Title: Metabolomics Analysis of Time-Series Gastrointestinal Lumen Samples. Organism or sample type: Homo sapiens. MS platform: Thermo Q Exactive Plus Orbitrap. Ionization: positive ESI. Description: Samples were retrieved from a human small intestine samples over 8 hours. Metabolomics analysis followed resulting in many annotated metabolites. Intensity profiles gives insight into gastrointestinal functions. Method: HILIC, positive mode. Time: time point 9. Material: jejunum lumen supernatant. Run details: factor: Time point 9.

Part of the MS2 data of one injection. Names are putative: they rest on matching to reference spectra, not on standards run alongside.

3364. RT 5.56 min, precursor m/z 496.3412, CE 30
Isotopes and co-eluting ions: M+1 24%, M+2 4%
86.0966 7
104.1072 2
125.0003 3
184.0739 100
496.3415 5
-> Fragment formulas: 184.0739 C5H15NO4P+, 86.0966 C5H12N+. Fragments are those of a lysophosphatidylcholine. Mass fits LPC 16:0, C24H50NO7P, as [M+H]+. The spectrum gives chain length, not branching or attachment site.

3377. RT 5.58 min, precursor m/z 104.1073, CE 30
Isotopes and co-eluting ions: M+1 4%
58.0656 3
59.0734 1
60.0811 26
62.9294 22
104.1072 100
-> Assigned ions: 60.0811 C3H10N+, 58.0656 C3H8N+. Composition C5H14NO+; not identified further. Possibly formed in the source.

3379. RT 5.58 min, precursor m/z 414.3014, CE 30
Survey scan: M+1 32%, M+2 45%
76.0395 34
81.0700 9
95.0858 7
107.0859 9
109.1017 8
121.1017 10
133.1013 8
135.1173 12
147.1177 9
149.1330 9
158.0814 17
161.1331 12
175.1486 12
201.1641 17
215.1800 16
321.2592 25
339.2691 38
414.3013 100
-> Fragment formulas: 339.2691 C24H35O+, 321.2592 C24H33+, 158.0814 C7H12NO3+, 76.0395 C2H6NO2+. Composition C26H40NO3+; not identified further.

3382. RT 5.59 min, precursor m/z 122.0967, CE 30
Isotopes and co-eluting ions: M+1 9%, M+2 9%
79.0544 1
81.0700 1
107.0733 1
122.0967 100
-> Assigned ions: 81.0700 C6H9+, 79.0544 C6H7+. Composition C8H12N+; not identified further.

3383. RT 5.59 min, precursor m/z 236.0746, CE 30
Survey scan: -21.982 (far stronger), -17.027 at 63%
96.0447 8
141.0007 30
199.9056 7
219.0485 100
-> Main product ions: 219.0485 C12H11O2S+, 141.0007 C6H5O2S+. [M+NH4]+ of C12H10O2S: Diphenylsulfone, O=S(=O)(c1ccccc1)c1ccccc1, or an isomer much like it.
Structure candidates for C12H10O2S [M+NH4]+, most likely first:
- Diphenylsulfone, O=S(=O)(c1ccccc1)c1ccccc1, p=48%
- other, p=52%

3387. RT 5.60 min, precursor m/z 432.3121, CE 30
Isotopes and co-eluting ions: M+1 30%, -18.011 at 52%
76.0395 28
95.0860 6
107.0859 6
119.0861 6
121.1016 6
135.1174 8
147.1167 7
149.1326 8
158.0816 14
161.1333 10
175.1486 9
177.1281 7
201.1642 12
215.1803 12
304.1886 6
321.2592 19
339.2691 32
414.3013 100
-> Peaks explained: 414.3013 C26H40NO3+, 339.2691 C24H35O+, 321.2592 C24H33+, 76.0395 C2H6NO2+. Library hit: Glycoursodeoxycholic acid; C26H43NO5; [M+H-H2O]+; CC(CCC(=O)NCC(=O)O)C1CCC2C3C(O)CC4CC(O)CCC4(C)C3CCC12C. A positional isomer or stereoisomer could give the same spectrum.

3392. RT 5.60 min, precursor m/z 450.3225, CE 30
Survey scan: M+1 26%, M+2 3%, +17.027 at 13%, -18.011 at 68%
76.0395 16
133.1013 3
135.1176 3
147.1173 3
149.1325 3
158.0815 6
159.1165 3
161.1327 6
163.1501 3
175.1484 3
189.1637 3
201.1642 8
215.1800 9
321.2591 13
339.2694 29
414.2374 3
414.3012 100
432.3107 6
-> Losses: H4O2 (two waters) to 414.3012. Level 2: Glycoursodeoxycholic acid | C26H43NO5 | [M+H]+ | C1CC2C3C(O)CC4CC(O)CCC4(C)C3CCC2(C)C1C(C)CCC(=O)NCC(=O)O Could also be glycodeoxycholic acid (CC(CCC(=O)NCC(=O)O)C1CCC2C3CCC4CC(O)CCC4(C)C3CC(O)C12C).

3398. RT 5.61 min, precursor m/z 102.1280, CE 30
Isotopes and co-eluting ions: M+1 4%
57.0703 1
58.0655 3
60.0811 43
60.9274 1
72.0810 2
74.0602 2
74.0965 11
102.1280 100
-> Peaks explained: 74.0965 C4H12N+, 60.0811 C3H10N+. Composition C6H16N+; not identified further.

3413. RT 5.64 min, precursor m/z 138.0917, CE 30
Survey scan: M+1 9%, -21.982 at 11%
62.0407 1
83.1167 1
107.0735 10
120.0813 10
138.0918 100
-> Composition C8H12NO+; not identified further.
Structure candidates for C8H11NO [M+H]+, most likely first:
- [5-[(Z)-prop-1-enyl]-3H-pyrrol-2-yl]methanol, CC=CC1=CCC(CO)=N1, p=12%
- [3-(hydroxymethyl)phenyl]-methanidylazanium, [CH2-][NH2+]c1cccc(CO)c1, p=7%
- Phenylethanolamine, NCC(O)c1ccccc1, p=7%
- other, p=74%

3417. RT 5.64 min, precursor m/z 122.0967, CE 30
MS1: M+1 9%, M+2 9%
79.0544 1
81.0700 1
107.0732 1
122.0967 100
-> Peaks explained: 81.0700 C6H9+, 79.0544 C6H7+. Composition C8H12N+; not identified further.

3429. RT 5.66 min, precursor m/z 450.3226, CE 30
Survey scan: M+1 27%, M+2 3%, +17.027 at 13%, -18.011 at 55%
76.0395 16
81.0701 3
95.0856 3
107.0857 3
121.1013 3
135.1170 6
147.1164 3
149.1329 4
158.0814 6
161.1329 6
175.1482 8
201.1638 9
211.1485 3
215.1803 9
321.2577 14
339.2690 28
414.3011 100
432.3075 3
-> Fragment formulas: 414.3011 C26H40NO3+, 339.2690 C24H35O+, 321.2577 C24H33+, 215.1803 C16H23+, 201.1638 C15H21+, 76.0395 C2H6NO2+. [M+H]+ of C26H43NO5: Glycoursodeoxycholic acid, CC(CCC(=O)NCC(=O)O)C1CCC2C3C(O)CC4CC(O)CCC4(C)C3CCC12C, or an isomer much like it. Likely class: Steroids and steroid derivatives.
Structure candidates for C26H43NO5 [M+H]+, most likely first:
- glycodeoxycholic acid, CC(CCC(=O)NCC(=O)O)C1CCC2C3CCC4CC(O)CCC4(C)C3CC(O)C12C, p=30%
- Glycoursodeoxycholic acid, CC(CCC(=O)NCC(=O)O)C1CCC2C3C(O)CC4CC(O)CCC4(C)C3CCC12C, p=11%
- other, p=59%

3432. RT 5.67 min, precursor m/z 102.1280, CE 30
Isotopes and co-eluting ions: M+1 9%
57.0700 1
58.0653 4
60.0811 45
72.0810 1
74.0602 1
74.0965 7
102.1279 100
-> Peaks explained: 74.0965 C4H12N+, 60.0811 C3H10N+, 58.0653 C3H8N+. Composition C6H16N+; not identified further.

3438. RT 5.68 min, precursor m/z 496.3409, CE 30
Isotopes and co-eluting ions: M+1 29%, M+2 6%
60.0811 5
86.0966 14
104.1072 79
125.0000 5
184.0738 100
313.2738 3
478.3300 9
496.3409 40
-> lysophosphatidylcholine; LPC 16:0; C24H50NO7P; [M+H]+.

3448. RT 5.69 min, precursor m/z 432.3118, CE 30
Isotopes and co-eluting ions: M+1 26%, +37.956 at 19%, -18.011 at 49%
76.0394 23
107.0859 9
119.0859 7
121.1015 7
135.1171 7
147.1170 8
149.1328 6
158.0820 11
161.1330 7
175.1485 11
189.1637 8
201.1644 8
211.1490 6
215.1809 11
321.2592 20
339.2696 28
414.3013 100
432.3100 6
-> Main product ions: 414.3013 C26H40NO3+, 339.2696 C24H35O+, 321.2592 C24H33+, 76.0394 C2H6NO2+. Composition C26H42NO4+; not identified further. Likely class: Steroids and steroid derivatives.

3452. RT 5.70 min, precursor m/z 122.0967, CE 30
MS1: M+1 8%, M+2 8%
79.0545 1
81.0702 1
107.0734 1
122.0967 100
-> Main product ions: 81.0702 C6H9+, 79.0545 C6H7+. Composition C8H12N+; not identified further.

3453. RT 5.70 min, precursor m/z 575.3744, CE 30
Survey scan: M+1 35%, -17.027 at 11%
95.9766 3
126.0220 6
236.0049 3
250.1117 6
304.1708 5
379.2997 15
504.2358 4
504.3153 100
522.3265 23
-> Main product ions: 522.3265 C29H48NO5S+, 504.3153 C29H46NO4S+, 250.1117 C10H20NO4S+, 126.0220 C2H8NO3S+. Ion C29H55N2O7S+, likely [M+NH4]+ of C29H51NO7S; structure open.
Structure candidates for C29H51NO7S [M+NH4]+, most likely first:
- CC(CCCC(C)C1CCC2C3C(O)CC4CC(O)CCC4(C)C3CC(O)C12C)C(=O)NCCS(=O)(=O)O, p=48%
- CC(CCCC(C)C1CCC2C3C(O)CC4CC(O)CC(O)C4(C)C3CCC12C)C(=O)NCCS(=O)(=O)O, p=4%
- other, p=48%

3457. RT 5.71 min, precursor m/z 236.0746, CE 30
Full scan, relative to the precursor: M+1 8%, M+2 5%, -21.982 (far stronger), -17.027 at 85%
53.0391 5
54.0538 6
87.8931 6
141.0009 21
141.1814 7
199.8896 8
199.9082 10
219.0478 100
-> Peaks explained: 219.0478 C12H11O2S+, 141.0009 C6H5O2S+, 53.0391 C4H5+. [M+NH4]+ of C12H10O2S: Diphenylsulfone, O=S(=O)(c1ccccc1)c1ccccc1. Likely class: Benzene and substituted derivatives.
Structure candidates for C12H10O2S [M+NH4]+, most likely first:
- Diphenylsulfone, O=S(=O)(c1ccccc1)c1ccccc1, p=92%
- other, p=8%

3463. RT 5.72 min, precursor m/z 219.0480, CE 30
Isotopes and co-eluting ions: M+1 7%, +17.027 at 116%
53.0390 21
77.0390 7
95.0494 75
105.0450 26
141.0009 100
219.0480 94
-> Main product ions: 141.0009 C6H5O2S+, 95.0494 C6H7O+, 53.0390 C4H5+. Ion C12H11O2S+, likely [M+H]+ of C12H10O2S; structure open. Likely class: Benzene and substituted derivatives.
Structure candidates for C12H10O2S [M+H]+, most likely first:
- Diphenylsulfone, O=S(=O)(c1ccccc1)c1ccccc1, p=45%
- other, p=55%

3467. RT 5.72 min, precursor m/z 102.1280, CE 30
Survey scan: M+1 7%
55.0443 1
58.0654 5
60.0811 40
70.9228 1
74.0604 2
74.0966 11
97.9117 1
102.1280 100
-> Peaks explained: 74.0966 C4H12N+, 60.0811 C3H10N+, 58.0654 C3H8N+. Composition C6H16N+; not identified further.

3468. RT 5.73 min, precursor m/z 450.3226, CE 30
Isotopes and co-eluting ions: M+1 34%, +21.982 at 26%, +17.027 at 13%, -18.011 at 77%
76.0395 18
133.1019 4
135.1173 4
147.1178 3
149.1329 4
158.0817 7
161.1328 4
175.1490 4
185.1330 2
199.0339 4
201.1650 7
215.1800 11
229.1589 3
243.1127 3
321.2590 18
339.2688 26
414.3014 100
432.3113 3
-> The precursor loses H4O2 (two waters) to 414.3014. [M+H]+, C26H43NO5, CC(CCC(=O)NCC(=O)O)C1CCC2C3C(O)CC4CC(O)CCC4(C)C3CCC12C, Glycoursodeoxycholic acid [level 2] The isomer glycodeoxycholic acid (CC(CCC(=O)NCC(=O)O)C1CCC2C3CCC4CC(O)CCC4(C)C3CC(O)C12C) fits about as well.

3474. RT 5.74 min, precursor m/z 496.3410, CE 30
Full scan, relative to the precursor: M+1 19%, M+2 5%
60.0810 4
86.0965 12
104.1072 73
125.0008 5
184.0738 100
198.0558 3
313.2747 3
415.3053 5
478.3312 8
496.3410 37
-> Main product ions: 478.3312 C24H49NO6P+, 184.0738 C5H15NO4P+, 104.1072 C5H14NO+, 86.0965 C5H12N+. Level 3: LPC 16:0 | C24H50NO7P | [M+H]+.

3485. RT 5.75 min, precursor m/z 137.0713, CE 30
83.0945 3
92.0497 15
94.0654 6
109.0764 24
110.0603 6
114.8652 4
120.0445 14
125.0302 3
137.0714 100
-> Fragments: 109.0764 C6H9N2+, 92.0497 C6H6N+. Composition C7H9N2O+; not identified further.

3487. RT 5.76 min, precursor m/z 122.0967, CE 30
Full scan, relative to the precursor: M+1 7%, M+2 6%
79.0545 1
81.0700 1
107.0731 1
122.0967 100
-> Main product ions: 81.0700 C6H9+, 79.0545 C6H7+. Composition C8H12N+; not identified further.

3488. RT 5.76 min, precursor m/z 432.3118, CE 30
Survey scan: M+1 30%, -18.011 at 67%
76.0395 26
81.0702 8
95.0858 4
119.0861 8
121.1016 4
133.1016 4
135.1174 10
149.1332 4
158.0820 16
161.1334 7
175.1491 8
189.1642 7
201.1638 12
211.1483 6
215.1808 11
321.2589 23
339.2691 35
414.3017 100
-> Peaks explained: 414.3017 C26H40NO3+, 339.2691 C24H35O+. Composition C26H42NO4+; not identified further.

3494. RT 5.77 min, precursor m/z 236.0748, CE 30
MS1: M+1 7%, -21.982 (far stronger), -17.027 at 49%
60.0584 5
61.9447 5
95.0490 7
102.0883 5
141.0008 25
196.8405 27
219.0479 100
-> Main product ions: 219.0479 C12H11O2S+, 141.0008 C6H5O2S+, 95.0490 C6H7O+. [M+NH4]+ of C12H10O2S: Diphenylsulfone, O=S(=O)(c1ccccc1)c1ccccc1.
Structure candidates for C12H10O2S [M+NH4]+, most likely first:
- Diphenylsulfone, O=S(=O)(c1ccccc1)c1ccccc1, p=93%
- other, p=7%

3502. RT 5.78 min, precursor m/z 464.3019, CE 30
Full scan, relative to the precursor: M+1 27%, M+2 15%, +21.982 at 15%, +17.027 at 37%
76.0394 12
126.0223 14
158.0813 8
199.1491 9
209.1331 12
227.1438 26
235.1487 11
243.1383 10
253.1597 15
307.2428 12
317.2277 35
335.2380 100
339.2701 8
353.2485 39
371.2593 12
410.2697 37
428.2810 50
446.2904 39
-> Composition C26H42NO6+; not identified further. Likely class: Steroids and steroid derivatives.

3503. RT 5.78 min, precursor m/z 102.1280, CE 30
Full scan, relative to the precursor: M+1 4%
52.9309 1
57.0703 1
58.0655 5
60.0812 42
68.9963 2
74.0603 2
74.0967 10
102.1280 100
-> Fragment formulas: 74.0967 C4H12N+, 60.0812 C3H10N+, 58.0655 C3H8N+. Composition C6H16N+; not identified further.

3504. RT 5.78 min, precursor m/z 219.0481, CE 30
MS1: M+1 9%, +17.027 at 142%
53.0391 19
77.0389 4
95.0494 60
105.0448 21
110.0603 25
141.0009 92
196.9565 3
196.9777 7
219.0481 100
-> Assigned ions: 141.0009 C6H5O2S+, 95.0494 C6H7O+, 53.0391 C4H5+. Ion C12H11O2S+, likely [M+H]+ of C12H10O2S; structure open. Likely class: Benzene and substituted derivatives.
Structure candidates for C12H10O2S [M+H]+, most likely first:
- Diphenylsulfone, O=S(=O)(c1ccccc1)c1ccccc1, p=45%
- other, p=55%

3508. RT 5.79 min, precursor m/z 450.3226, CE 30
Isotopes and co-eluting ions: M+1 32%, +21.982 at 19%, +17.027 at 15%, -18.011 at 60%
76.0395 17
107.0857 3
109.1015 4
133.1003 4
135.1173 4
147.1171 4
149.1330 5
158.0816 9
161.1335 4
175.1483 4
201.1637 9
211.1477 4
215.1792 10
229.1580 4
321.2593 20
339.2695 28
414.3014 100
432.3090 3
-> Neutral losses: H4O2 (two waters) to 414.3014. Neutral formula C26H43NO5 ([M+H]+); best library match Glycoursodeoxycholic acid, SMILES CC(CCC(=O)NCC(=O)O)C1CCC2C3C(O)CC4CC(O)CCC4(C)C3CCC12C. The isomer glycodeoxycholic acid (CC(CCC(=O)NCC(=O)O)C1CCC2C3CCC4CC(O)CCC4(C)C3CC(O)C12C) fits about as well.
